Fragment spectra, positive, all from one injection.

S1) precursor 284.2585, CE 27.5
284.2584	43	precursor
267.2514	4
266.2479	100	C17H32NO+ loss of H2O
248.2373	82	C17H30N+ loss of 2 H2O
124.1122	10	C8H14N+
121.1015	6	C9H13+
119.0859	5	C9H11+
109.1016	5	C8H13+
107.0860	9	C8H11+
105.0704	5	C8H9+
98.0969	12	C6H12N+
95.0861	13	C7H11+
93.0705	13	C7H9+
91.0548	6	C7H7+
83.0862	4
81.0706	23	C6H9+
79.0549	12	C6H7+
71.0499	14	C4H7O+
69.0707	8	C5H9+
67.0550	20	C5H7+
58.0660	16	C3H8N+
55.0551	12	C4H7+
Result: Ion C17H34NO2+, likely [M+H]+ of C17H33NO2; structure open.

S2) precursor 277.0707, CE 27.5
277.0686	36	precursor
259.0604	35	C14H11O5+ loss of H2O
231.0653	100	C13H11O4+ loss of CH2O2
217.0497	36	C12H9O4+ loss of C2H4O2
215.0703	23	C13H11O3+ loss of CH2O3
213.0546	57	C13H9O3+ loss of CH2O2 + H2O
205.0497	16	C11H9O4+ loss of C3H4O2
203.0704	21	C12H11O3+ loss of C2H2O3
189.0547	48	C11H9O3+ loss of C3H4O3
187.0385	40	C11H7O3+ loss of C3H6O3
185.0596	35	C12H9O2+ loss of C2H4O4
164.0469	15	C9H8O3+•
163.0391	44	C9H7O3+
161.0597	43	C10H9O2+
157.0650	26	C11H9O+
147.0442	24	C9H7O2+
143.0492	21	C10H7O+
135.0442	45	C8H7O2+
129.0700	18	C10H9+
120.0811	18
115.0545	19	C9H7+
55.0188	17	C3H3O+
Result: Formula C14H12O6 ([M+H]+), rings plus double bonds: 9. No structure assigned.

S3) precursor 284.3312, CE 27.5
284.3311	100	precursor
85.1017	1	C6H13+
81.0704	1
60.0817	23	C3H10N+
58.0660	2	C3H8N+
57.0708	6	C4H9+
Result: Ion C19H42N+, likely [M]+ of C19H42N; structure open.
Candidates for C19H42N [M]+, with the chance of each: cetrimonium, CCCCCCCCCCCCCCCC[N+](C)(C)C (18%) | other (82%)

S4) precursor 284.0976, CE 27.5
266.2491	16
231.0494	28
199.1485	12
184.1694	14
159.0292	22	C6H7O5+
145.0496	63	C6H9O4+
133.1015	12
127.0392	92	C6H7O3+
119.0859	15
109.0288	36	C6H5O2+
107.0860	17	C8H11+
105.0704	15	C8H9+
105.0187	58	C3H5O4+
99.0445	17	C5H7O2+
97.0290	60	C5H5O2+
95.0860	14	C7H11+
87.0083	45	C3H3O3+
85.0291	100	C4H5O2+
81.0705	21	C6H9+
81.0341	38	C5H5O+
69.0344	51	C4H5O+
55.0552	11	C4H7+
Result: Ion C9H18NO9+, likely [M+NH4]+ of C9H14O9; structure open.
Candidates for C9H14O9 [M+NH4]+, with the chance of each: O=C(O)CC(=O)OCC1OC(O)C(O)C(O)C1O (38%) | other (62%)

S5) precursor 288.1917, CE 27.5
189.1233	11	C8H17N2O3+ loss of C5H9NO
175.1195	6
171.1130	9	C8H15N2O2+
158.0930	2
157.0973	13	C7H13N2O2+
143.1179	35	C7H15N2O+
135.0441	4	C8H7O2+
132.1022	12	C6H14NO2+
129.1024	29	C6H13N2O+
127.0389	5	C6H7O3+
118.0865	5	C5H12NO2+
86.0971	63	C5H12N+
72.0816	100	C4H10N+
70.0659	16	C4H8N+
60.0564	3
55.0552	9	C4H7+
Result: Ion C13H26N3O4+, likely [M+H]+ of C13H25N3O4; structure open. Class: Polypeptides.
Candidates for C13H25N3O4 [M+H]+, with the chance of each: Val-Gly-Ile, CCC(C)C(NC(=O)CNC(=O)C(N)C(C)C)C(=O)O (36%) | Val-Gly-Leu, CC(C)CC(NC(=O)CNC(=O)C(N)C(C)C)C(=O)O (9%) | other (55%)

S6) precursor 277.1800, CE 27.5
277.1801	6	precursor
231.1746	6	C16H23O+ loss of CH2O2
203.1793	4	C15H23+ loss of C2H2O3
175.1117	4	C12H15O+
161.0960	4	C11H13O+
147.1169	5	C11H15+
137.0598	100	C8H9O2+
135.1169	5	C10H15+
121.1015	4	C9H13+
119.0859	4	C9H11+
111.0444	12	C6H7O2+
109.0652	14	C7H9O+
107.0860	6	C8H11+
95.0861	8	C7H11+
93.0704	9	C7H9+
91.0549	4	C7H7+
81.0706	39	C6H9+
79.0550	9	C6H7+
69.0707	4	C5H9+
67.0550	7	C5H7+
55.0551	5	C4H7+
55.0187	10	C3H3O+
Result: Ion formula C17H25O3+; adduct and structure open.

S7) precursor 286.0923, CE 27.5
286.0922	31	precursor
268.0818	57	C12H14NO6+ loss of H2O
250.0712	17	C12H12NO5+ loss of 2 H2O
232.0605	15	C12H10NO4+ loss of 3 H2O
204.0661	10	C11H10NO3+ loss of CH6O4
193.0731	5
189.0424	6
180.0656	47	C9H10NO3+
178.0500	8	C9H8NO3+
166.0500	100	C8H8NO3+
165.0423	27	C8H7NO3+•
155.0579	12	C7H9NO3+•
154.0500	43	C7H8NO3+
151.0266	43	C7H5NO3+•
140.0341	9	C6H6NO3+
139.0390	21	C7H7O3+
126.0552	10	C6H8NO2+
112.0398	13	C5H6NO2+
111.0445	13	C6H7O2+
96.0213	5
85.0291	24	C4H5O2+
69.0343	9	C4H5O+
Result: Ion C12H16NO7+, likely [M+H]+ of C12H15NO7; structure open.

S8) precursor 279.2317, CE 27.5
279.2319	34	precursor
261.2212	5	C18H29O+ loss of H2O
149.0231	4
145.1015	4
137.1327	9	C10H17+
135.1169	5	C10H15+
131.0858	4	C10H11+
123.1171	25	C9H15+
121.1015	9	C9H13+
119.0855	4
109.1016	50	C8H13+
107.0859	10	C8H11+
97.1016	4	C7H13+
95.0861	84	C7H11+
93.0705	12	C7H9+
91.0548	5	C7H7+
83.0862	6	C6H11+
81.0706	100	C6H9+
79.0549	14	C6H7+
69.0707	10	C5H9+
67.0551	98	C5H7+
55.0551	11	C4H7+
Result: Ion formula C18H31O2+; adduct and structure open.

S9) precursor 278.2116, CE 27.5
278.2116	40	precursor
260.2008	8	C17H26NO+ loss of H2O
222.1486	5	C13H20NO2+ loss of C4H8
219.0573	17
210.1492	5	C12H20NO2+ loss of C5H8
151.1118	45	C10H15O+
149.0233	10
147.1169	11	C11H15+
133.1013	24	C10H13+
128.1072	11	C7H14NO+
109.0653	13	C7H9O+
107.0860	6	C8H11+
105.0703	15	C8H9+
95.0862	6	C7H11+
95.0497	5	C6H7O+
93.0704	22	C7H9+
91.0547	10	C7H7+
86.0971	100	C5H12N+
81.0706	15	C6H9+
79.0549	7	C6H7+
69.0707	24	C5H9+
67.0550	10	C5H7+
Result: Ion formula C17H28NO2+; adduct and structure open.

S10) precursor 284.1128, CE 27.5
284.1129	21	precursor
248.0918	11	C13H14NO4+ loss of 2 H2O
218.0809	13	C12H12NO3+ loss of CH6O3
206.0812	76	C11H12NO3+ loss of C2H6O3
178.0863	24	C10H12NO2+
166.0863	9	C9H12NO2+
150.0911	8	C9H12NO+
140.0706	100	C7H10NO2+
138.0910	9	C8H12NO+
127.0392	26	C6H7O3+
124.0758	8	C7H10NO+
113.0601	7	C6H9O2+
112.0760	39	C6H10NO+
109.0287	28	C6H5O2+
103.0394	9	C4H7O3+
97.0289	46	C5H5O2+
95.0497	45	C6H7O+
85.0291	16	C4H5O2+
81.0342	20	C5H5O+
69.0706	13	C5H9+
69.0343	28	C4H5O+
67.0550	46	C5H7+
Result: Ion formula C13H18NO6+; adduct and structure open.

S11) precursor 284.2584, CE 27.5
284.2584	100	precursor
266.2479	67	C17H32NO+ loss of H2O
248.2374	34	C17H30N+ loss of 2 H2O
133.1011	4	C10H13+
121.1015	4	C9H13+
119.0860	5	C9H11+
111.0808	4	C7H11O+
109.1016	6	C8H13+
107.0860	6	C8H11+
105.0702	4	C8H9+
98.0968	5	C6H12N+
95.0861	20	C7H11+
93.0704	10	C7H9+
91.0549	5	C7H7+
83.0862	4	C6H11+
81.0706	20	C6H9+
79.0550	8	C6H7+
71.0499	7	C4H7O+
69.0707	5	C5H9+
67.0551	16	C5H7+
58.0660	15	C3H8N+
55.0551	13	C4H7+
Result: Ion C17H34NO2+, likely [M+H]+ of C17H33NO2; structure open.

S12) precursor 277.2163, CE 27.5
277.2164	79	precursor
259.2052	6
163.1481	9	C12H19+
161.1326	6	C12H17+
149.1326	29	C11H17+
147.1170	10	C11H15+
135.1169	57	C10H15+
133.1014	16	C10H13+
121.1014	47	C9H13+
119.0858	15	C9H11+
109.1015	16	C8H13+
107.0860	54	C8H11+
105.0704	17	C8H9+
95.0860	27	C7H11+
93.0704	100	C7H9+
91.0548	30	C7H7+
83.0862	7	C6H11+
81.0706	40	C6H9+
79.0549	76	C6H7+
69.0707	17	C5H9+
67.0550	34	C5H7+
55.0551	18	C4H7+
Result: Ion formula C18H29O2+; adduct and structure open.

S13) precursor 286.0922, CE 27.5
286.0920	100	precursor
268.0816	12	C12H14NO6+ loss of H2O
250.0723	5	C12H12NO5+ loss of 2 H2O
240.0866	9	C11H14NO5+ loss of CH2O2
209.0682	8	C10H11NO4+•
208.0609	7	C10H10NO4+ loss of C2H6O3
198.0758	5	C9H12NO4+ loss of C3H4O3
197.0684	9	C9H11NO4+•
196.0608	7	C9H10NO4+ loss of C3H6O3
180.0655	47	C9H10NO3+
179.0579	6
178.0496	7	C9H8NO3+
168.0656	18	C8H10NO3+
166.0501	22	C8H8NO3+
165.0423	17	C8H7NO3+•
156.0655	11	C7H10NO3+
155.0577	62	C7H9NO3+•
154.0499	21	C7H8NO3+
140.0342	49	C6H6NO3+
139.0390	22	C7H7O3+
126.0549	7	C6H8NO2+
111.0443	7	C6H7O2+
Result: Ion C12H16NO7+, likely [M+H]+ of C12H15NO7; structure open.

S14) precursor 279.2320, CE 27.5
279.2325	20	precursor
219.0568	5
173.1330	6
149.0235	39
137.1325	8	C10H17+
135.1169	6	C10H15+
131.0855	8	C10H11+
123.1171	16	C9H15+
121.1013	9	C9H13+
109.1016	28	C8H13+
107.0861	12	C8H11+
105.0704	7	C8H9+
95.0861	79	C7H11+
93.0705	13	C7H9+
91.0547	7	C7H7+
83.0863	6	C6H11+
81.0706	99	C6H9+
79.0550	19	C6H7+
69.0707	11	C5H9+
67.0551	100	C5H7+
57.0708	8	C4H9+
55.0551	9	C4H7+
Result: Ion formula C18H31O2+; adduct and structure open.

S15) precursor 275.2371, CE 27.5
275.2368	30	precursor
257.2266	3
137.0961	5	C9H13O+
133.1015	2
123.1170	3
123.0807	82	C8H11O+
121.1014	2
119.0854	2
111.0808	100	C7H11O+
109.1015	3
107.0860	3
105.0703	3
95.0861	7	C7H11+
93.0705	4	C7H9+
81.0706	4	C6H9+
69.0536	2
67.0551	4	C5H7+
Result: Ion C19H31O+, likely [M+H]+ of C19H30O; structure open. Class: Prenol lipids.
Candidates for C19H30O [M+H]+, with the chance of each: C=C1C(=O)CCC2C1(C)CCC1C(C)(C)CCCC12C (18%) | CCC1=C2CCC3C(C)(C)CCCC3(C)C2CCC1=O (8%) | CC(=O)C1=CC2(C)CCC3C(C)(C)CCCC3(C)C2C1 (4%) | CC(C)C1CCC2(C)CC3=CC(=O)CC3C(C)CCC12 (4%) | other (66%)

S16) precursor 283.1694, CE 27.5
283.1695	37	precursor
199.1116	4	C14H15O+ loss of C5H8O
183.1173	5	C14H15+
181.1015	4
171.0805	6	C12H11O+
168.0935	3
167.0854	4
165.0701	3
155.0856	6	C12H11+
153.0700	5	C12H9+
143.0857	4	C11H11+
141.0699	5	C11H9+
129.0704	4
128.0622	4
105.0703	4	C8H9+
91.0548	6	C7H7+
83.0498	100	C5H7O+
79.0550	3
71.0499	3
69.0343	4
67.0551	4
55.0551	18	C4H7+
Result: Ion formula C19H23O2+; adduct and structure open.

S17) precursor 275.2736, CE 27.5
275.2733	60	precursor
177.1640	10	C13H21+ loss of C7H14
163.1482	15	C12H19+
149.1327	24	C11H17+
137.1326	20	C10H17+
135.1171	19	C10H15+
123.1171	40	C9H15+
121.1015	22	C9H13+
109.1016	71	C8H13+
107.0860	30	C8H11+
105.0703	16	C8H9+
97.1018	13	C7H13+
95.0861	100	C7H11+
93.0704	22	C7H9+
91.0548	10	C7H7+
83.0862	18	C6H11+
81.0706	81	C6H9+
79.0549	16	C6H7+
69.0707	45	C5H9+
67.0551	35	C5H7+
57.0708	12	C4H9+
55.0551	24	C4H7+
Result: Ion formula C20H35+; adduct and structure open.
Candidates for C20H36O [M+H-H2O]+, with the chance of each: icosa-9,11,14-trien-8-ol, CCCCCC=CCC=CC=CC(O)CCCCCCC (6%) | 6R,7S-Epoxy-3Z,9Z-eicosadiene, CCC=CCC1OC1CC=CCCCCCCCCCC (4%) | other (90%)

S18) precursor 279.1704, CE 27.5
251.1066	3
219.0806	2
166.0865	6	C9H12NO2+
149.0234	7	C8H5O3+
120.0810	10	C8H10N+
86.0971	100	C5H12N+
69.0707	13	C5H9+
Result: Ion C15H23N2O3+, likely [M+H]+ of C15H22N2O3; structure open.
Candidates for C15H22N2O3 [M+H]+, with the chance of each: H-Ile-Phe, CCC(C)C(N)C(=O)NC(Cc1ccccc1)C(=O)O (17%) | H-Leu-Phe-OH, CC(C)CC(N)C(=O)NC(Cc1ccccc1)C(=O)O (6%) | other (77%)

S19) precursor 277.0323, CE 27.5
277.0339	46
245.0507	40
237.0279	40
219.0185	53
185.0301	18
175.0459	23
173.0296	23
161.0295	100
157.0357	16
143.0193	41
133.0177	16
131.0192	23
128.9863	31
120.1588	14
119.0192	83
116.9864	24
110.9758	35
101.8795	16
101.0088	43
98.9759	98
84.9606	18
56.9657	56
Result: No annotation.

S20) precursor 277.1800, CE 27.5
277.1795	49	precursor
217.1587	100	C15H21O+ loss of C2H4O2
199.1481	70	C15H19+ loss of C2H6O3
189.1647	16	C14H21+ loss of C3H4O3
175.1121	38	C12H15O+
161.0964	41	C11H13O+
159.1169	55	C12H15+
157.1015	33	C12H13+
147.1170	21	C11H15+
147.0803	15	C10H11O+
145.1012	33	C11H13+
143.0854	15	C11H11+
133.1015	36	C10H13+
123.0805	29	C8H11O+
121.1016	25	C9H13+
119.0859	41	C9H11+
109.0652	20	C7H9O+
105.0704	44	C8H9+
95.0859	30	C7H11+
93.0704	15	C7H9+
91.0550	16	C7H7+
81.0706	32	C6H9+
Result: Ion formula C17H25O3+; adduct and structure open.

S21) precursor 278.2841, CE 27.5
278.2843	100	precursor
219.0569	2
149.0234	10
123.1171	1	C9H15+
116.9859	1
109.1015	5	C8H13+
107.0859	2	C8H11+
98.9759	1
98.0971	1	C6H12N+
97.1018	1	C7H13+
95.0861	16	C7H11+
93.0704	3	C7H9+
91.0549	1	C7H7+
83.0863	3	C6H11+
81.0706	21	C6H9+
79.0550	4	C6H7+
72.0814	1	C4H10N+
69.0707	8	C5H9+
67.0551	21	C5H7+
58.0660	12	C3H8N+
57.0707	2	C4H9+
55.0551	11	C4H7+
Result: Ion C19H36N+, likely [M+H]+ of C19H35N; structure open.

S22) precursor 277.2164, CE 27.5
277.2165	76	precursor
163.1486	8	C12H19+
161.1328	11	C12H17+
149.1326	20	C11H17+
147.1171	12	C11H15+
135.1170	35	C10H15+
133.1013	15	C10H13+
121.1015	35	C9H13+
119.0859	19	C9H11+
109.1015	16	C8H13+
107.0860	48	C8H11+
105.0704	23	C8H9+
95.0862	33	C7H11+
95.0498	13	C6H7O+
93.0705	100	C7H9+
91.0549	35	C7H7+
83.0863	9	C6H11+
81.0706	48	C6H9+
79.0550	65	C6H7+
69.0707	25	C5H9+
67.0551	47	C5H7+
55.0552	26	C4H7+
Result: Ion formula C18H29O2+; adduct and structure open.

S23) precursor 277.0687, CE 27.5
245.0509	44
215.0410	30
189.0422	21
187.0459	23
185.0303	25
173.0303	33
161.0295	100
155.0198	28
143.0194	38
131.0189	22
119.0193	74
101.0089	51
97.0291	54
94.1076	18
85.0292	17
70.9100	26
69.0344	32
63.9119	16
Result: No annotation.

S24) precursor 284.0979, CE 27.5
249.0619	7	C9H13O8+ loss of H2O + NH3
231.0502	23	C9H11O7+ loss of 2 H2O + NH3
159.0289	28	C6H7O5+
145.0497	69	C6H9O4+
129.0185	6	C5H5O4+
127.0393	100	C6H7O3+
109.0289	37	C6H5O2+
108.0448	10
105.0188	64	C3H5O4+
99.0446	19	C5H7O2+
97.0290	58	C5H5O2+
87.0083	47	C3H3O3+
85.0291	97	C4H5O2+
81.0342	35	C5H5O+
76.0400	8
73.0292	13	C3H5O2+
71.0499	8	C4H7O+
69.0343	37	C4H5O+
61.0293	7	C2H5O2+
57.0344	7	C3H5O+
55.0187	7	C3H3O+
53.0395	7	C4H5+
Result: Ion C9H18NO9+, likely [M+NH4]+ of C9H14O9; structure open.
Candidates for C9H14O9 [M+NH4]+, with the chance of each: O=C(O)CC(=O)OCC1OC(O)C(O)C(O)C1O (38%) | other (62%)

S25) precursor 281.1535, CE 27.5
281.1537	100	precursor
263.1434	5	C19H19O+ loss of H2O
253.1588	8	C18H21O+ loss of CO
239.1433	8	C17H19O+ loss of C2H2O
239.1067	6	C16H15O2+ loss of C3H6
225.0907	8	C15H13O2+ loss of C4H8
223.1118	8	C16H15O+ loss of C3H6O
205.1012	5	C16H13+ loss of C3H8O2
197.0961	8	C14H13O+ loss of C5H8O
195.1168	5	C15H15+ loss of C4H6O2
193.1015	7	C15H13+ loss of C4H8O2
181.1013	5	C14H13+
179.0857	8	C14H11+
165.0702	6	C13H9+
155.0858	5	C12H11+
129.0702	5	C10H9+
117.0704	5	C9H9+
105.0704	8	C8H9+
91.0548	10	C7H7+
83.0499	45	C5H7O+
79.0549	5	C6H7+
55.0552	11	C4H7+
Result: Ion formula C19H21O2+; adduct and structure open.

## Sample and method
Source given for the study: Platycodon grandiflorus
Mass spectrometer: Q Exactive
Project: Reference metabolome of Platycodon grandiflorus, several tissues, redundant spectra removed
